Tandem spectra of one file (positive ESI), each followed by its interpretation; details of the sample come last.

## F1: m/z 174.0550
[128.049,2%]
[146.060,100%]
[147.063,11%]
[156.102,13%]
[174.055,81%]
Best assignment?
Ion C10H8NO2+, likely [M+H]+ of C10H7NO2; structure open. Estimated probability 0.99. tR 72 s.
Peak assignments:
  174.055: C10H8NO2+ (precursor)
  146.060: C9H8NO+
Possible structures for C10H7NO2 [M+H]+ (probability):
  49% 2-quinolinecarboxylic acid, O=C(O)c1ccc2ccccc2n1
  51% something else

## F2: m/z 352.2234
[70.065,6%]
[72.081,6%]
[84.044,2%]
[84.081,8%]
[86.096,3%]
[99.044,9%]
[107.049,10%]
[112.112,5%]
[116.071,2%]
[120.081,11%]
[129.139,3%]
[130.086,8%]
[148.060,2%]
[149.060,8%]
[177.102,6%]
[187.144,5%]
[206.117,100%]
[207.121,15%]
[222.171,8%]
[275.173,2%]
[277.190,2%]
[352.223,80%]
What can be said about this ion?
Level 4: C18H29N3O4 | [M+H]+. tR 53 s.
Peak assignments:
  352.223: C18H30N3O4+ (precursor)
  222.171: C10H24NO4+
  206.117: C12H16NO2+
  187.144: C9H19N2O2+
  177.102: C10H13N2O+
  149.060: C9H9O2+
  130.086: C6H12NO2+
  120.081: C8H10N+
  112.112: C7H14N+
  107.049: C7H7O+
  99.044: C5H7O2+
  84.081: C5H10N+
  72.081: C4H10N+
  70.065: C4H8N+

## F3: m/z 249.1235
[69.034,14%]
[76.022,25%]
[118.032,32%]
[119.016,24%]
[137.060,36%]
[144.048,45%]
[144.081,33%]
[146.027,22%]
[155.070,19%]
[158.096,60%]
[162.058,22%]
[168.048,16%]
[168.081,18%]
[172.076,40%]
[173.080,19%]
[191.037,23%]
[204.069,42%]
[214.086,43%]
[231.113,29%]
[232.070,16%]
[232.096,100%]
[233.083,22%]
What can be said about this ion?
Ion formula C13H17N2O3+; adduct and structure open. Estimated probability 0.97. tR 66 s.
Peak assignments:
  232.096: C13H14NO3+
  231.113: C13H15N2O2+
  214.086: C13H12NO2+
  172.076: C11H10NO+
  168.081: C12H10N+
  158.096: C11H12N+
  155.070: C8H11O3+
  144.081: C10H10N+
  137.060: C8H9O2+
  69.034: C4H5O+

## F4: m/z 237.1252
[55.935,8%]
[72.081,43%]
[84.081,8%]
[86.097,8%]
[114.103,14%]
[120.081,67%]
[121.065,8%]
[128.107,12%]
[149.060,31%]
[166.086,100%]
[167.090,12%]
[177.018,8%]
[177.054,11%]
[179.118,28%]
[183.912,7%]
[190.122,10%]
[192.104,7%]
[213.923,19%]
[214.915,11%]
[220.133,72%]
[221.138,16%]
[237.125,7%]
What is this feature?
Ion C12H17N2O3+, likely [M+H]+ of C12H16N2O3; structure open. Likely class: Carboxylic acids and derivatives. Estimated probability 0.94. tR 62 s.
Peak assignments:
  237.125: C12H17N2O3+ (precursor)
  179.118: C10H15N2O+
  177.054: C10H9O3+
  166.086: C9H12NO2+
  149.060: C9H9O2+
  128.107: C7H14NO+
  121.065: C8H9O+
  120.081: C8H10N+
  86.097: C5H12N+
  84.081: C5H10N+
  72.081: C4H10N+
Possible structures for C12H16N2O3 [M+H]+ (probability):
  16% Ala-phe, CC(N)C(=O)NC(Cc1ccccc1)C(=O)O
  10% beta-Ala-Phe, NCCC(=O)NC(Cc1ccccc1)C(=O)O
  3% 2-[[2-(methylamino)acetyl]amino]-3-phenylpropanoic acid, CNCC(=O)NC(Cc1ccccc1)C(=O)O (in silico)
  71% something else

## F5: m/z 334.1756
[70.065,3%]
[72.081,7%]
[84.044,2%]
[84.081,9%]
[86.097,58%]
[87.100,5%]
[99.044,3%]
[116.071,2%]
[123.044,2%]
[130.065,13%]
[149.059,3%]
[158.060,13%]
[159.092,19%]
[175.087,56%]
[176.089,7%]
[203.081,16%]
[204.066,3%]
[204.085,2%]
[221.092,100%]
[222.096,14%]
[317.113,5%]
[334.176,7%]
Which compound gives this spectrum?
Ion C17H24N3O4+, likely [M+H]+ of C17H23N3O4; structure open. Estimated probability 0.95. tR 57 s.
Peak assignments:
  334.176: C17H24N3O4+ (precursor)
  221.092: C11H13N2O3+
  203.081: C11H11N2O2+
  175.087: C10H11N2O+
  159.092: C10H11N2+
  158.060: C10H8NO+
  130.065: C9H8N+
  86.097: C5H12N+
  84.081: C5H10N+
  72.081: C4H10N+
Possible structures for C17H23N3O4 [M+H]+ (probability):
  11% CC(C)CC(N)C(=O)NC(CC1C(=O)Nc2ccccc21)C(=O)O (in silico)
  89% something else

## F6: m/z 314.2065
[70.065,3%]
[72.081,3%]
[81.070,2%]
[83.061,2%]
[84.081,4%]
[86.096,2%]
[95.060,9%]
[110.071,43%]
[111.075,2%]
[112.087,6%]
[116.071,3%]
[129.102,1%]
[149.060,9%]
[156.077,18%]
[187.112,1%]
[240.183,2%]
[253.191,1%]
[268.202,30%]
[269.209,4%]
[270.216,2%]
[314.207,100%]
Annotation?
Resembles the [M+H]+ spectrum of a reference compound (CCCCCCCCC(=O)NC(Cc1c[nH]cn1)C(=O)O, m/z 296.1969); the precursor differs by +H2O. Ion formula C15H28N3O4+. Most simply water added: a hydrated form, or a less dehydrated ion of the same compound, position undetermined. The scaffold is a hypothesis. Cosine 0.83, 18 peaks. tR 62 s.
Peak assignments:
  314.207: C15H28N3O4+ (precursor)
  270.216: C14H28N3O2+
  268.202: C14H26N3O2+
  253.191: C14H25N2O2+
  156.077: C6H10N3O2+
  129.102: C6H13N2O+
  116.071: C5H10NO2+
  112.087: C5H10N3+
  110.071: C5H8N3+
  95.060: C5H7N2+
  86.096: C5H12N+
  84.081: C5H10N+
  83.061: C4H7N2+
  81.070: C6H9+
  72.081: C4H10N+
  70.065: C4H8N+

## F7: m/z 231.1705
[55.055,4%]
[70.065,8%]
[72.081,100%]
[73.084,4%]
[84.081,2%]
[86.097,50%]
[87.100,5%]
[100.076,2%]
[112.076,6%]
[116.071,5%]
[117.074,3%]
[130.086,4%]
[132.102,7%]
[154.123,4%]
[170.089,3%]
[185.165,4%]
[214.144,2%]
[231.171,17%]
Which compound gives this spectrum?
Putatively ValylIsoleucine (C11H22N2O3, [M+H]+): CCC(C)C(NC(=O)C(N)C(C)C)C(=O)O A positional isomer or stereoisomer could give the same spectrum. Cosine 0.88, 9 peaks. tR 52 s.
Peak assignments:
  231.171: C11H23N2O3+ (precursor)
  185.165: C10H21N2O+
  132.102: C6H14NO2+
  116.071: C5H10NO2+
  86.097: C5H12N+
  84.081: C5H10N+
  72.081: C4H10N+
  70.065: C4H8N+
  55.055: C4H7+

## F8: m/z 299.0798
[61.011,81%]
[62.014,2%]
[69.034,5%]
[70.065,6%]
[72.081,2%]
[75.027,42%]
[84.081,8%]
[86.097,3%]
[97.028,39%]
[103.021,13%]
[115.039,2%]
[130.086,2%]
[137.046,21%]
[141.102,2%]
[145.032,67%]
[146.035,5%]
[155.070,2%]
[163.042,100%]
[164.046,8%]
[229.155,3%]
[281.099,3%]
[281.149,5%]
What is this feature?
Neutral formula C11H14N4O4S ([M+H]+); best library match 5'-Methylthioinosine, SMILES CSCC1OC(n2cnc3c(=O)nc[nH]c32)C(O)C1O. Isomers are not excluded. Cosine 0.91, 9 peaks. tR 73 s.
Peak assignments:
  163.042: C6H11O3S+ (*C1OC(CSC)C(O)C1O)
  145.032: C6H9O2S+
  137.046: C5H5N4O+ (*n1cnc2c(=O)nc[nH]c21)
  115.039: C5H7O3+
  103.021: C4H7OS+
  97.028: C5H5O2+
  75.027: C3H7S+
  69.034: C4H5O+
  61.011: C2H5S+

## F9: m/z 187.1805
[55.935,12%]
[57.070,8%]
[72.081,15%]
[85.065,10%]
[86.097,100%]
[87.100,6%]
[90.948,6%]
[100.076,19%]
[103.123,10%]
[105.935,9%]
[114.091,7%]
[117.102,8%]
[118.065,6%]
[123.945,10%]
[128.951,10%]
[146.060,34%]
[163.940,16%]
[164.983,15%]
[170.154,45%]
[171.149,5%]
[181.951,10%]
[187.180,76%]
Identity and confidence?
Ion C10H23N2O+, likely [M+H]+ of C10H22N2O; structure open. Estimated probability 0.96. tR 64 s.
Peak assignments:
  187.180: C10H23N2O+ (precursor)
  171.149: C9H19N2O+
  170.154: C10H20NO+
  117.102: C5H13N2O+
  114.091: C6H12NO+
  103.123: C5H15N2+
  100.076: C5H10NO+
  86.097: C5H12N+
  85.065: C5H9O+
  72.081: C4H10N+
  57.070: C4H9+

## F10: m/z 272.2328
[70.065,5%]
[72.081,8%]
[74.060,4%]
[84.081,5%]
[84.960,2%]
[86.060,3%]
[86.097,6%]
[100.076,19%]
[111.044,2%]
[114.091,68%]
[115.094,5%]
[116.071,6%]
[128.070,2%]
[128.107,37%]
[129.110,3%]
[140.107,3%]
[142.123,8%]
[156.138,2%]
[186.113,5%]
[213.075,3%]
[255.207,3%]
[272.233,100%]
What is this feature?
Ion formula C14H30N3O2+; adduct and structure open. Estimated probability 0.98. tR 51 s.
Peak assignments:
  272.233: C14H30N3O2+ (precursor)
  255.207: C14H27N2O2+
  142.123: C8H16NO+
  140.107: C8H14NO+
  128.107: C7H14NO+
  116.071: C5H10NO2+
  114.091: C6H12NO+
  100.076: C5H10NO+
  86.097: C5H12N+
  84.081: C5H10N+
  74.060: C3H8NO+
  72.081: C4H10N+
  70.065: C4H8N+

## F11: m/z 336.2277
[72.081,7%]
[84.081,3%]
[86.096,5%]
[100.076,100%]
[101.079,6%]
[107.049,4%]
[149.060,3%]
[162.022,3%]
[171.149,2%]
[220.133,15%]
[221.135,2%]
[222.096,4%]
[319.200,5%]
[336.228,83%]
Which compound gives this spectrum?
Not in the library, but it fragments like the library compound (CC(=O)N(C)CCN(CCN(CCO)C(=O)c1ccccc1)C(C)=O) offset by -13.9793 = +H2 -O. So [M+H]+ of C18H29N3O3. The scaffold is a hypothesis. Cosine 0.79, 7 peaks. tR 68 s.
Peak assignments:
  336.228: C18H30N3O3+ (precursor)
  220.133: C13H18NO2+
  171.149: C9H19N2O+
  149.060: C9H9O2+
  100.076: C5H10NO+
  86.096: C5H12N+

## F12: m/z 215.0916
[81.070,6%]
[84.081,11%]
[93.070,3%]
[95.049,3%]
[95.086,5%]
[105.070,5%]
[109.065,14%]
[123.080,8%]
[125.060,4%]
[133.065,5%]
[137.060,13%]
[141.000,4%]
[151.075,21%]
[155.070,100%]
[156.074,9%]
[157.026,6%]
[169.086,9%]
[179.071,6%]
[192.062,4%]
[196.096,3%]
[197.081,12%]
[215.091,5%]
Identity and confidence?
Formula C10H14O5 ([M+H]+), rings plus double bonds: 4. No structure assigned. tR 71 s.
Peak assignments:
  215.091: C10H15O5+ (precursor)
  197.081: C10H13O4+
  179.071: C10H11O3+
  169.086: C9H13O3+
  155.070: C8H11O3+
  151.075: C9H11O2+
  137.060: C8H9O2+
  133.065: C9H9O+
  123.080: C8H11O+
  109.065: C7H9O+
  105.070: C8H9+
  95.086: C7H11+
  81.070: C6H9+

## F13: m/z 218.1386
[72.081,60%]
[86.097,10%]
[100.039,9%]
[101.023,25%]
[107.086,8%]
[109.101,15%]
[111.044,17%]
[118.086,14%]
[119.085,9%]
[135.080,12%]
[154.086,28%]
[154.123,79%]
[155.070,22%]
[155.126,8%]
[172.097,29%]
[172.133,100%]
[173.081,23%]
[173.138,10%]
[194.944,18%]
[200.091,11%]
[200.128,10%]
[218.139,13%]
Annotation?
Ion formula C10H20NO4+; adduct and structure open. Likely class: Carboxylic acids and derivatives. Estimated probability 1.00. tR 73 s.
Peak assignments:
  218.139: C10H20NO4+ (precursor)
  200.128: C10H18NO3+
  173.081: C8H13O4+
  172.133: C9H18NO2+
  172.097: C8H14NO3+
  155.070: C8H11O3+
  154.123: C9H16NO+
  154.086: C8H12NO2+
  135.080: C9H11O+
  119.085: C9H11+
  118.086: C5H12NO2+
  111.044: C6H7O2+
  109.101: C8H13+
  107.086: C8H11+
  101.023: C4H5O3+
  100.039: C4H6NO2+
  86.097: C5H12N+
  72.081: C4H10N+

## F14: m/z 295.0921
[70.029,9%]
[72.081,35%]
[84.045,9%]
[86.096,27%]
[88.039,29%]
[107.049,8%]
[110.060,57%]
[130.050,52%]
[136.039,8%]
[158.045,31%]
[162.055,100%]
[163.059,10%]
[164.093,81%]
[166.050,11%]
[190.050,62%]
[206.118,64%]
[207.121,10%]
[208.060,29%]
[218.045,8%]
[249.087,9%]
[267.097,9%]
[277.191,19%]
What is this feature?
Ion C13H15N2O6+, likely [M+H]+ of C13H14N2O6; structure open. Estimated probability 0.92. tR 58 s.
Peak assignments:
  267.097: C12H15N2O5+
  249.087: C12H13N2O4+
  218.045: C11H8NO4+
  208.060: C10H10NO4+
  190.050: C10H8NO3+
  166.050: C8H8NO3+
  162.055: C9H8NO2+
  158.045: C6H8NO4+
  136.039: C7H6NO2+
  130.050: C5H8NO3+
  110.060: C6H8NO+
  107.049: C7H7O+
  88.039: C3H6NO2+
  84.045: C4H6NO+
  72.081: C4H10N+
  70.029: C3H4NO+
Possible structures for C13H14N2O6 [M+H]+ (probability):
  14% CC(=O)NC(CC(=O)c1cc(O)ccc1NC=O)C(=O)O (in silico)
  86% something else

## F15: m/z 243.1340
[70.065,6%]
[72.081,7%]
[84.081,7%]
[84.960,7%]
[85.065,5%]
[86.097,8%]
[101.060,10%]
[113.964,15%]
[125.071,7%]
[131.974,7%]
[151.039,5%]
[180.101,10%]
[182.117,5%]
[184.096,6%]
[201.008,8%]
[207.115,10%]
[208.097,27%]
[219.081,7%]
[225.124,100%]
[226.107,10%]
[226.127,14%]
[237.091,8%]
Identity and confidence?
Ion C11H19N2O4+, likely [M+H]+ of C11H18N2O4; structure open. Estimated probability 0.85. tR 68 s.
Peak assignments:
  226.107: C11H16NO4+
  225.124: C11H17N2O3+
  208.097: C11H14NO3+
  184.096: C9H14NO3+
  182.117: C10H16NO2+
  180.101: C10H14NO2+
  151.039: C8H7O3+
  125.071: C6H9N2O+
  101.060: C5H9O2+
  86.097: C5H12N+
  85.065: C5H9O+
  84.081: C5H10N+
  72.081: C4H10N+
  70.065: C4H8N+
Possible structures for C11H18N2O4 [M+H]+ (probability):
  26% Bicycloamid, CCCC1C(O)=NC2CCC(O)=NC2(O)C1O
  5% 6-amino-2-[(2S)-5-oxopyrrolidine-2-carbonyl]hexanoic acid, NCCCCC(C(=O)O)C(=O)C1CCC(=O)N1
  69% something else

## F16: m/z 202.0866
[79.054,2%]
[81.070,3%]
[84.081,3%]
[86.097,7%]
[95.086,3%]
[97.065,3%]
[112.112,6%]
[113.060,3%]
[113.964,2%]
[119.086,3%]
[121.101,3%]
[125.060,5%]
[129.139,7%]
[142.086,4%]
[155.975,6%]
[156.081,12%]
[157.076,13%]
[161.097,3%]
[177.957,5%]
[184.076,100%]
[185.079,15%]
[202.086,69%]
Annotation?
Ion C12H12NO2+; neutral C12H11NO2, RDBE 8; structure open. tR 56 s.
Peak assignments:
  202.086: C12H12NO2+ (precursor)
  184.076: C12H10NO+
  156.081: C11H10N+
  125.060: C7H9O2+

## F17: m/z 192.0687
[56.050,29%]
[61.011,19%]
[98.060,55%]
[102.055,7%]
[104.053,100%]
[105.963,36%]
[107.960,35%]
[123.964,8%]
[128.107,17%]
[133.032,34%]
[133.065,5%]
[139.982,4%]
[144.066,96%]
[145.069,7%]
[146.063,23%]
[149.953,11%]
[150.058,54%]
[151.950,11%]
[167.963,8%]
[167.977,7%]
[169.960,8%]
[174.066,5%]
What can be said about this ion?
[M+H]+ of C7H13NO3S. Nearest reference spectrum N-acetyl-dl-methionine, CSCCC(NC(C)=O)C(=O)O; the fit is partial, so an isomer is as likely. Ambiguous: CCCC(=O)NC(CS)C(=O)O fits too. (Organic acids and derivatives > Carboxylic acids and derivatives). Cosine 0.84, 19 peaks. tR 63 s.
Peak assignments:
  150.058: C5H12NO2S+
  146.063: C6H12NOS+
  144.066: C6H10NO3+
  133.032: C5H9O2S+
  104.053: C4H10NS+
  102.055: C4H8NO2+
  98.060: C5H8NO+
  61.011: C2H5S+
  56.050: C3H6N+

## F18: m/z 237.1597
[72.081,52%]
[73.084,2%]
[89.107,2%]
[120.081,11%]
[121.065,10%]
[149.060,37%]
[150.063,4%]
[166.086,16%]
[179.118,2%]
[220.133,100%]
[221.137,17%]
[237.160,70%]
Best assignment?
Ion C13H21N2O2+, likely [M+H]+ of C13H20N2O2; structure open. Likely class: Benzene and substituted derivatives. Estimated probability 0.97. tR 58 s.
Peak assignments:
  237.160: C13H21N2O2+ (precursor)
  220.133: C13H18NO2+
  166.086: C9H12NO2+
  149.060: C9H9O2+
  121.065: C8H9O+
  120.081: C8H10N+
  72.081: C4H10N+
Possible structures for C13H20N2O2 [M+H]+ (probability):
  10% N-(4-aminobutyl)-3-(2-hydroxyphenyl)propanamide, NCCCCNC(=O)CCc1ccccc1O
  8% N-(4-aminobutyl)-3-(4-hydroxyphenyl)propanimidic acid, NCCCCNC(=O)CCc1ccc(O)cc1
  3% NCCCCNC(=O)CCc1cccc(O)c1 (in silico)
  79% something else

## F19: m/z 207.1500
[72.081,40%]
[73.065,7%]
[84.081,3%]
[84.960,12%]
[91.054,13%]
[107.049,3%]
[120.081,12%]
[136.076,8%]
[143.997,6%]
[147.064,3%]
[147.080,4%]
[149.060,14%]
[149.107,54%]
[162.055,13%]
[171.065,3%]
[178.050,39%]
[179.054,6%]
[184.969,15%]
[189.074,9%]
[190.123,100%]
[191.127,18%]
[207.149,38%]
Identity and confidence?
Ion C12H19N2O+, likely [M+H]+ of C12H18N2O; structure open. Estimated probability 0.91. tR 64 s.
Peak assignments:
  207.149: C12H19N2O+ (precursor)
  190.123: C12H16NO+
  149.107: C9H13N2+
  147.080: C10H11O+
  136.076: C8H10NO+
  120.081: C8H10N+
  91.054: C7H7+
  73.065: C4H9O+
  72.081: C4H10N+
Possible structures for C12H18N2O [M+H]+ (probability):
  22% N-(4-aminobutyl)-2-phenylacetamide, NCCCCNC(=O)Cc1ccccc1 (in silico)
  78% something else

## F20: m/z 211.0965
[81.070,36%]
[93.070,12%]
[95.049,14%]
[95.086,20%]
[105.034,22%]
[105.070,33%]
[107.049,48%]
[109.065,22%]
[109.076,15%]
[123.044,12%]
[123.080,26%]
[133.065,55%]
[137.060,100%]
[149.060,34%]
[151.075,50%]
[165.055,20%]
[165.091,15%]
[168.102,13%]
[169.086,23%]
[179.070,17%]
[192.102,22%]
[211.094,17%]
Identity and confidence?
Best formula C11H14O4 as [M+H]+; not identified further. tR 54 s.
Peak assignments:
  211.094: C11H15O4+ (precursor)
  179.070: C10H11O3+
  169.086: C9H13O3+
  165.091: C10H13O2+
  165.055: C9H9O3+
  151.075: C9H11O2+
  149.060: C9H9O2+
  137.060: C8H9O2+
  133.065: C9H9O+
  123.080: C8H11O+
  123.044: C7H7O2+
  109.065: C7H9O+
  107.049: C7H7O+
  105.070: C8H9+
  105.034: C7H5O+
  95.086: C7H11+
  95.049: C6H7O+
  93.070: C7H9+
  81.070: C6H9+

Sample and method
Organism or sample type: Rattus norvegicus
MS platform: Q Exactive
Preparation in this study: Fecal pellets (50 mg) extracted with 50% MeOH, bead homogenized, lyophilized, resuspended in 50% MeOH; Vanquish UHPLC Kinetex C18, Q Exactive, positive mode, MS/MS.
This injection: material: feces
Study: ONR RatStudy
